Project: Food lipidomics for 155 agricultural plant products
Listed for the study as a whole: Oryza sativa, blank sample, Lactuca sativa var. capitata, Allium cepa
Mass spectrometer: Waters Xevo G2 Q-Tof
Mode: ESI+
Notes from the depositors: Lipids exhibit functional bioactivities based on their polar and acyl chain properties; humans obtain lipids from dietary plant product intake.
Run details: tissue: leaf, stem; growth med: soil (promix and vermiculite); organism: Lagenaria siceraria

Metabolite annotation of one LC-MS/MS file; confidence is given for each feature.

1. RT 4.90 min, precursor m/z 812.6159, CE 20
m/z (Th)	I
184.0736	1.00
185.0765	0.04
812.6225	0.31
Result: C46H87NO8P+; most likely C46H86NO8P as [M+H]+. No structure assigned. Class: Glycerophospholipids.
Peaks:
184.0736: C5H15NO4P+
812.6225: precursor

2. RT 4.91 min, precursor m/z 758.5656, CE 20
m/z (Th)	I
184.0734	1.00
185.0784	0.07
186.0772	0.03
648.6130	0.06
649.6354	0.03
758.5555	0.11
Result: Lipid: PC 34:2 (C42H80NO8P, [M+H]+).
Peaks:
184.0734: C5H15NO4P+

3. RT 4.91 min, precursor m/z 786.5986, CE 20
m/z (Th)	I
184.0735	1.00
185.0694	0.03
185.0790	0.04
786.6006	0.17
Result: Composition C44H85NO8P+; not identified further.
Peaks:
184.0735: C5H15NO4P+
786.6006: precursor

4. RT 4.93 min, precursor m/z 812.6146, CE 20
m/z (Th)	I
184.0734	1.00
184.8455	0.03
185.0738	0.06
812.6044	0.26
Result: Fragments are those of a phosphatidylcholine. Mass fits PC 38:3, C46H86NO8P, as [M+H]+.
Peaks:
184.0734: C5H15NO4P+

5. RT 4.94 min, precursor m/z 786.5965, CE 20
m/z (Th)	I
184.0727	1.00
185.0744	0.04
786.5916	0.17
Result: Composition C44H85NO8P+; not identified further.
Peaks:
184.0727: C5H15NO4P+

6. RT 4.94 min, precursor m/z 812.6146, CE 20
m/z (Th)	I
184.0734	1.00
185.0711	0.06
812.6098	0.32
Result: Lipid: PC 38:3 (C46H86NO8P, [M+H]+).
Peaks:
184.0734: C5H15NO4P+
812.6098: precursor

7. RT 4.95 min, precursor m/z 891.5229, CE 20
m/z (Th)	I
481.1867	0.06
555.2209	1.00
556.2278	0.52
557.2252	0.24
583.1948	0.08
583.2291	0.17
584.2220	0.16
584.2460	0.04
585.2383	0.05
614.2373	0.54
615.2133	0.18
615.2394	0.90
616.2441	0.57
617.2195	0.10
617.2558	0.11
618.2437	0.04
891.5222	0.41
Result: Not annotated.

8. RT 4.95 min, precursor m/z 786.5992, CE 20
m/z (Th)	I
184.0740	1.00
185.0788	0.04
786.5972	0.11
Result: Composition C44H85NO8P+; not identified further.
Peaks:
184.0740: C5H15NO4P+
786.5972: precursor

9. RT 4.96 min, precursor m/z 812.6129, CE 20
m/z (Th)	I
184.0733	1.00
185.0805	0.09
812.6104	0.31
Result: Lipid: PC 38:3 (C46H86NO8P, [M+H]+).
Peaks:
184.0733: C5H15NO4P+
185.0805: C9H13O4+
812.6104: precursor

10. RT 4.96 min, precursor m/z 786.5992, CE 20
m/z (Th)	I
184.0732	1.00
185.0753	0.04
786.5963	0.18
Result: [M+H]+ of PC 36:2, C44H84NO8P (rule-based lipid annotation).
Peaks:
184.0732: C5H15NO4P+
786.5963: precursor

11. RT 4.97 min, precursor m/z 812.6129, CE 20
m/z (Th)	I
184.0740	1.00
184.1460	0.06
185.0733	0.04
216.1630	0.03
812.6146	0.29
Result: PC 38:3, C46H86NO8P, [M+H]+; phosphatidylcholine by its class-specific fragments.
Peaks:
184.0740: C5H15NO4P+
812.6146: precursor

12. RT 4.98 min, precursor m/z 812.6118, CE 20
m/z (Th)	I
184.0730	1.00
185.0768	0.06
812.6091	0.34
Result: C46H87NO8P+; most likely C46H86NO8P as [M+H]+. No structure assigned. Class: Glycerophospholipids.
Peaks:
184.0730: C5H15NO4P+
812.6091: precursor

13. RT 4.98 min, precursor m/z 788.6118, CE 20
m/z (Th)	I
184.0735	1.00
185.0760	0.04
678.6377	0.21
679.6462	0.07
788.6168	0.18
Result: [M+H]+ of PC 36:1, C44H86NO8P (rule-based lipid annotation).
Peaks:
184.0735: C5H15NO4P+
678.6377: C43H84NO4+ (loss of CH3O4P)
788.6168: precursor

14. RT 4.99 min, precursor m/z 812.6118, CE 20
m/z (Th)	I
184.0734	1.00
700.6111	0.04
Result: [M+H]+ of PC 38:3, C46H86NO8P.
Peaks:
184.0734: C5H15NO4P+

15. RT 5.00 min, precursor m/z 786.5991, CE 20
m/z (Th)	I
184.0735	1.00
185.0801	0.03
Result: phosphatidylcholine; PC 36:2; C44H84NO8P; [M+H]+.
Peaks:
184.0735: C5H15NO4P+

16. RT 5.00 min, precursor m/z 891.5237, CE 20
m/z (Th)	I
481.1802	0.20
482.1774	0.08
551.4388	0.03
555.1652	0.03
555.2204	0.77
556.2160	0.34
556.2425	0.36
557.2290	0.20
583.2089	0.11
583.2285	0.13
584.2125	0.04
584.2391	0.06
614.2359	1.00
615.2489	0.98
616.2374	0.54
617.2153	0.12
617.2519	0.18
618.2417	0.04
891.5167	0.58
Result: No confident match or formula.

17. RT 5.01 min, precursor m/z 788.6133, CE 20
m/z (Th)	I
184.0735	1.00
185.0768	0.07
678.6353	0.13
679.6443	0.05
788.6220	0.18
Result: Fragments are those of a phosphatidylcholine. Mass fits PC 36:1, C44H86NO8P, as [M+H]+.
Peaks:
184.0735: C5H15NO4P+
788.6220: precursor

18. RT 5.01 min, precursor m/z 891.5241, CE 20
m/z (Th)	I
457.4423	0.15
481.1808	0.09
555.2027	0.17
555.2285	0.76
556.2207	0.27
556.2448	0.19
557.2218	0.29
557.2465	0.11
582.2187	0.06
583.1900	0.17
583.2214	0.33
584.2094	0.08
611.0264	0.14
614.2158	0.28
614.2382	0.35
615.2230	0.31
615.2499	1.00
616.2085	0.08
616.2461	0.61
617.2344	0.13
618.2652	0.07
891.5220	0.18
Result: Unknown.

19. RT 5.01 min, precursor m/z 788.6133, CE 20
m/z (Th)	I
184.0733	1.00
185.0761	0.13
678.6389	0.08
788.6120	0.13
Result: PC 36:1, C44H86NO8P, [M+H]+; phosphatidylcholine by its class-specific fragments. Sum composition; the individual chains are not resolved.
Peaks:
184.0733: C5H15NO4P+
678.6389: C43H84NO4+ (loss of CH3O4P)
788.6120: precursor

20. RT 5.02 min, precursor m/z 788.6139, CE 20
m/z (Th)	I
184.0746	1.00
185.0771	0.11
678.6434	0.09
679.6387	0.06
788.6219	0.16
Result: [M+H]+ of PC 36:1, C44H86NO8P (rule-based lipid annotation).
Peaks:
184.0746: C5H15NO4P+
678.6434: C43H84NO4+ (loss of CH3O4P)
788.6219: precursor

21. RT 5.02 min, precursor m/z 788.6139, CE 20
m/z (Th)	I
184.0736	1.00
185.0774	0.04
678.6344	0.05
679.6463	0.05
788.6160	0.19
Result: Level 3: PC 36:1 | C44H86NO8P | [M+H]+.
Peaks:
184.0736: C5H15NO4P+

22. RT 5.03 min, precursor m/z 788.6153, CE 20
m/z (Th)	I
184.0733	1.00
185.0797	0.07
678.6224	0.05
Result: Lipid: PC 36:1 (C44H86NO8P, [M+H]+).
Peaks:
184.0733: C5H15NO4P+

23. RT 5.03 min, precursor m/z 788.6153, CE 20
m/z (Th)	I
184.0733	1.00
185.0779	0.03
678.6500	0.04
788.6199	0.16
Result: Lipid: PC 36:1 (C44H86NO8P, [M+H]+). Sum composition; the individual chains are not resolved.
Peaks:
184.0733: C5H15NO4P+
788.6199: precursor

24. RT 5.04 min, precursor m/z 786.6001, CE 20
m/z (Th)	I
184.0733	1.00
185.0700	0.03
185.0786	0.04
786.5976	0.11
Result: phosphatidylcholine; PC 36:2; C44H84NO8P; [M+H]+.
Peaks:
184.0733: C5H15NO4P+
786.5976: precursor

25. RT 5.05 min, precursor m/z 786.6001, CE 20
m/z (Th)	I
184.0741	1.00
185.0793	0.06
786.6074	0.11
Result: Level 3: PC 36:2 | C44H84NO8P | [M+H]+.
Peaks:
184.0741: C5H15NO4P+
786.6074: precursor
